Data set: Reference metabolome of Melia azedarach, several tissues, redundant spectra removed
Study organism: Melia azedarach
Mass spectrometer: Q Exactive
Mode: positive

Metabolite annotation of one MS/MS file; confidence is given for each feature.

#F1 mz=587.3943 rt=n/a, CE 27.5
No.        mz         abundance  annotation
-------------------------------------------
1          55.0551    3250       C4H7+
2          67.0551    9238       C5H7+
3          79.0549    5679       C6H7+
4          81.0342    2810       C5H5O+
5          81.0706    6421       C6H9+
6          91.0548    3889       C7H7+
7          93.0704    4861       C7H9+
8          95.0497    7212       C6H7O+
9          95.0861    4451       C7H11+
10         105.0703   2729       C8H9+
11         107.0859   3579       C8H11+
12         119.0858   2520       C9H11+
13         123.0443   6758       C7H7O2+
14         145.1011   2720       C11H13+
15         235.1330   10000      C14H19O3+
16         309.1696   5591       C17H25O5+
17         335.2579   9141       C21H35O3+
18         569.3838   8198       C35H53O6+ loss of H2O
Interpretation: Ion formula C35H55O7+; adduct and structure open.

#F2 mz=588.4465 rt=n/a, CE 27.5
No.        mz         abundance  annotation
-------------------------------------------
1          55.0551    1040       C4H7+
2          57.0344    760        C3H5O+
3          57.0708    530        C4H9+
4          67.0551    600        C5H7+
5          69.0706    1340       C5H9+
6          81.0342    3879       C5H5O+
7          81.0706    620        C6H9+
8          83.0862    1840       C6H11+
9          91.0548    740        C7H7+
10         95.0499    1130       C6H7O+
11         97.1017    950        C7H13+
12         105.0703   560        C8H9+
13         119.0860   620        C9H11+
14         121.1016   540        C9H13+
15         193.1225   1490       C12H17O2+
16         267.1592   10000      C15H23O4+
17         311.2581   4990       C19H35O3+
18         503.3730   4141       C31H51O5+ loss of CH11NO3
Interpretation: Likely formula C32H58O8 ([M+NH4]+, ion C32H62NO8+).

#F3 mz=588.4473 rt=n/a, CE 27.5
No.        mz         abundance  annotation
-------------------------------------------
1          55.0552    2310       C4H7+
2          67.0551    1500       C5H7+
3          69.0707    2000       C5H9+
4          79.0550    1260       C6H7+
5          81.0342    5151       C5H5O+
6          81.0706    1479       C6H9+
7          83.0862    2830       C6H11+
8          91.0549    1460       C7H7+
9          93.0705    1320       C7H9+
10         95.0498    1360       C6H7O+
11         95.0860    1240       C7H11+
12         97.1018    1379       C7H13+
13         105.0704   1200       C8H9+
14         119.0859   1230       C9H11+
15         193.1225   1890       C12H17O2+
16         267.1593   10000      C15H23O4+
17         311.2582   5610       C19H35O3+
18         503.3732   4861       C31H51O5+ loss of CH11NO3
Interpretation: Likely formula C32H58O8 ([M+NH4]+, ion C32H62NO8+).

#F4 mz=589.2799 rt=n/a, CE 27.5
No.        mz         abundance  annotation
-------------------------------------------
1          91.0549    1429       C7H7+
2          103.0548   4500       C8H7+
3          119.0858   1230       C9H11+
4          131.0494   10000      C9H7O+
5          133.1015   1150       C10H13+
6          147.0805   4080       C10H11O+
7          157.1015   1460       C12H13+
8          159.0807   1870       C11H11O+
9          159.1171   1170       C12H15+
10         161.0963   1541       C11H13O+
11         163.0755   4729       C10H11O2+
12         171.1171   2220       C13H15+
13         173.0962   1180       C12H13O+
14         183.1171   1790       C14H15+
15         185.1327   1760       C14H17+
16         231.1381   1379       C15H19O2+
17         405.2068   2050       C26H29O4+
18         423.2162   2061
Interpretation: Ion formula C35H41O8+; adduct and structure open. Likely class: Prenol lipids.

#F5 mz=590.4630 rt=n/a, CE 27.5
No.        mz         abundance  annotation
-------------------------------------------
1          57.0344    1270       C3H5O+
2          57.0708    2440       C4H9+
3          67.0551    1260       C5H7+
4          71.0863    1730       C5H11+
5          79.0551    790        C6H7+
6          81.0342    5161       C5H5O+
7          81.0706    1710       C6H9+
8          83.0862    1770       C6H11+
9          85.1018    920        C6H13+
10         91.0548    1210       C7H7+
11         95.0498    1370       C6H7O+
12         95.0861    1560       C7H11+
13         105.0704   980        C8H9+
14         119.0859   790        C9H11+
15         193.1222   1949       C12H17O2+
16         267.1593   10000      C15H23O4+
17         313.2738   9111       C19H37O3+
18         505.3890   7339       C31H53O5+ loss of CH11NO3
Interpretation: Likely formula C32H60O8 ([M+NH4]+, ion C32H64NO8+).

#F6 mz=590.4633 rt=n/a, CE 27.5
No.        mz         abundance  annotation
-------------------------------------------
1          57.0343    960        C3H5O+
2          57.0708    3010       C4H9+
3          67.0552    1920       C5H7+
4          69.0706    820        C5H9+
5          71.0864    2080       C5H11+
6          79.0550    1230       C6H7+
7          81.0343    5342       C5H5O+
8          81.0707    2200       C6H9+
9          83.0862    2080       C6H11+
10         85.1019    1490       C6H13+
11         95.0498    1801       C6H7O+
12         95.0861    2330       C7H11+
13         109.1015   1360       C8H13+
14         119.0857   990        C9H11+
15         193.1223   1820       C12H17O2+
16         267.1594   9600       C15H23O4+
17         313.2737   10000      C19H37O3+
18         505.3891   7358       C31H53O5+ loss of CH11NO3
Interpretation: Likely formula C32H60O8 ([M+NH4]+, ion C32H64NO8+).

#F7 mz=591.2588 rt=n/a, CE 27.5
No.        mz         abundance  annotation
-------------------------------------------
1          91.0549    2061       C7H7+
2          95.0497    1470       C6H7O+
3          105.0340   10000      C7H5O+
4          119.0857   2140       C9H11+
5          129.0701   1350       C10H9+
6          147.0805   6528       C10H11O+
7          157.1013   4561       C12H13+
8          159.0808   2070       C11H11O+
9          159.1169   2720       C12H15+
10         163.0756   1750       C10H11O2+
11         169.1013   1660       C13H13+
12         171.1170   4441       C13H15+
13         175.0755   1890       C11H11O2+
14         183.1172   1740       C14H15+
15         199.1119   1560       C14H15O+
16         231.1377   1550       C15H19O2+
17         405.2064   1860       C26H29O4+
18         573.2482   3101       C34H37O8+ loss of H2O
Interpretation: Best ion formula, uncertain: C34H39O9+.

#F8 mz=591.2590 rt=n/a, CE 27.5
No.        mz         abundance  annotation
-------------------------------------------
1          91.0548    770        C7H7+
2          95.0498    660        C6H7O+
3          103.0547   4790       C8H7+
4          105.0704   930        C8H9+
5          119.0859   930        C9H11+
6          131.0493   10000      C9H7O+
7          131.0858   1550       C10H11+
8          145.0648   760        C10H9O+
9          159.0806   2209       C11H11O+
10         171.1172   950        C13H15+
11         173.1327   860        C13H17+
12         201.1275   1930       C14H17O+
13         219.1376   650        C14H19O2+
14         229.1223   1010       C15H17O2+
15         247.1328   2250       C15H19O3+
16         407.1831   800
17         425.1958   1510       C25H29O6+
18         573.2467   770
Interpretation: Ion formula C34H39O9+; adduct and structure open.
